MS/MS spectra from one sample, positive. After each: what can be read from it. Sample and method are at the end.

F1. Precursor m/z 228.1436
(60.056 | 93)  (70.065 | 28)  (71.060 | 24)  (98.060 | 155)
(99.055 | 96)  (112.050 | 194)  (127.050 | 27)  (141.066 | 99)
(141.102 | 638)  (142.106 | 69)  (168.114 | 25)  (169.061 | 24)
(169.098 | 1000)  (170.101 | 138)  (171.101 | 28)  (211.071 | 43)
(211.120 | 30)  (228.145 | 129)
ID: Likely formula C9H17N5O2 ([M+H]+, ion C9H18N5O2+). Class: Carboxylic acids and derivatives. (p = 0.97). Retention time: 3.1 min.
Chance of each structure for C9H17N5O2 [M+H]+: 0.15 CC1NC(=O)C(CCCNC(=N)N)NC1=O (in silico) | 0.85 not listed

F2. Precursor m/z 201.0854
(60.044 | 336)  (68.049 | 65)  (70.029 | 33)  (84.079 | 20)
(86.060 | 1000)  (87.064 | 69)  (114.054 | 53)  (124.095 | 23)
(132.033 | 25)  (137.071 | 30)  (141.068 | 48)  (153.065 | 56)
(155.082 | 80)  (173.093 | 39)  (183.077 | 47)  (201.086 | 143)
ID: Likely formula C8H12N2O4 ([M+H]+, ion C8H13N2O4+). Class: Carboxylic acids and derivatives. (p = 0.94). Retention time: 3.1 min.
Chance of each structure for C8H12N2O4 [M+H]+: 0.47 O=C1C(CO)N=C(O)C2CC(O)CN12 | 0.05 O=C1NC(CO)C(=O)N2CCOCC12 | 0.04 O=C1NC(CO)C(=O)N2CCC(O)C12 (in silico) | 0.44 not listed

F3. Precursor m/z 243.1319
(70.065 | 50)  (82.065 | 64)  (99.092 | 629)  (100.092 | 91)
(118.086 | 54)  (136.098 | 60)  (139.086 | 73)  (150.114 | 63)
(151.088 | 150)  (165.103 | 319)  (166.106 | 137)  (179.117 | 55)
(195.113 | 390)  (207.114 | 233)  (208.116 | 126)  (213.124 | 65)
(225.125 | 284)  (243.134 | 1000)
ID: The ion is C11H19N2O4+. (p = 0.94). Retention time: 3.1 min.

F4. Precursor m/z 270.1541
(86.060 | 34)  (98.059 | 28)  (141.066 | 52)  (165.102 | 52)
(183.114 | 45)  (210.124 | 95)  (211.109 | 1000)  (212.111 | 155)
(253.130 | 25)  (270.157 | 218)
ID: Likely formula C11H19N5O3 ([M+H]+, ion C11H20N5O3+). Class: Carboxylic acids and derivatives. (p = 0.96). Retention time: 3.2 min.
Chance of each structure for C11H19N5O3 [M+H]+: 0.15 N=C(N)NCCCC1NC(=O)C2CC(O)CN2C1=O (in silico) | 0.03 NC(N)=NCCCC1NC2CCC(C(=O)O)N2C1=O (in silico) | 0.82 not listed

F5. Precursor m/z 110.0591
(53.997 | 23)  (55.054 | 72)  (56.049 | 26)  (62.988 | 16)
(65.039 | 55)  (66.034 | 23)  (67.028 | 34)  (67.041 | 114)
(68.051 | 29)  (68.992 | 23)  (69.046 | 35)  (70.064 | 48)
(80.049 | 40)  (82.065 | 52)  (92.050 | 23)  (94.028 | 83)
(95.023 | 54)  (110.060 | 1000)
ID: Likely formula C6H7NO ([M+H]+, ion C6H8NO+). (p = 0.98). Retention time: 3.3 min.
Chance of each structure for C6H7NO [M+H]+: 0.32 6-Methyl-3-hydroxypyridine, Cc1ccc(O)cn1 | 0.07 3-Hydroxy-2-methylpyridine, Cc1ncccc1O | 0.61 not listed

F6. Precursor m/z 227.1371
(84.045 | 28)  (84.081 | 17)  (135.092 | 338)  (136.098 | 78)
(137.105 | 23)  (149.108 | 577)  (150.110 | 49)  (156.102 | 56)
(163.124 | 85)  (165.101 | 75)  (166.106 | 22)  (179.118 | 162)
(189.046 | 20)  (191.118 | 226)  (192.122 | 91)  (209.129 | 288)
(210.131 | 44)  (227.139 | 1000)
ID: Likely formula C11H18N2O3 ([M+H]+, ion C11H19N2O3+). (p = 0.93). Retention time: 3.4 min.

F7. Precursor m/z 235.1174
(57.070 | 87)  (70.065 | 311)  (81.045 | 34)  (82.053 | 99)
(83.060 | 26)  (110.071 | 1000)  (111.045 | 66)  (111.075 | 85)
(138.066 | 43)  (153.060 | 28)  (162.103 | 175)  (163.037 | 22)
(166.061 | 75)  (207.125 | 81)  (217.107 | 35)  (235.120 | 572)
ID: The ion is C11H15N4O2+. Class: Carboxylic acids and derivatives. (p = 1.00). Retention time: 3.5 min.

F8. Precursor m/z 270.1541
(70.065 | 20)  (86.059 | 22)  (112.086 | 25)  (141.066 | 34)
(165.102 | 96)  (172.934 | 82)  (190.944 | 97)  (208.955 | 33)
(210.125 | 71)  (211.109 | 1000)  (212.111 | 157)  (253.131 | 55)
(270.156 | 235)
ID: Peaks explained: 211.109 C10H15N2O3+, 210.125 C10H16N3O2+, 165.102 C9H13N2O+. Likely formula C11H19N5O3 ([M+H]+, ion C11H20N5O3+). Class: Carboxylic acids and derivatives. (p = 0.93). Retention time: 3.5 min.
Chance of each structure for C11H19N5O3 [M+H]+: 0.15 N=C(N)NCCCC1NC(=O)C2CC(O)CN2C1=O (in silico) | 0.03 NC(N)=NCCCC1NC2CCC(C(=O)O)N2C1=O (in silico) | 0.82 not listed

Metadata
Sample origin: Streptomyces sp.
Preparation in this study: Extracts of broth and mycelium from cultures in medium A and GYM, some with XAD resin; Agilent 6550 Q-TOF LC-MS; data converted to mzXML.
Strain: CBMAI 2043
Material: culture broth
Study: Endophytic Streptomyces sp. CBMAI 2043
Keywords: Streptomyces, endophytic, Citrus
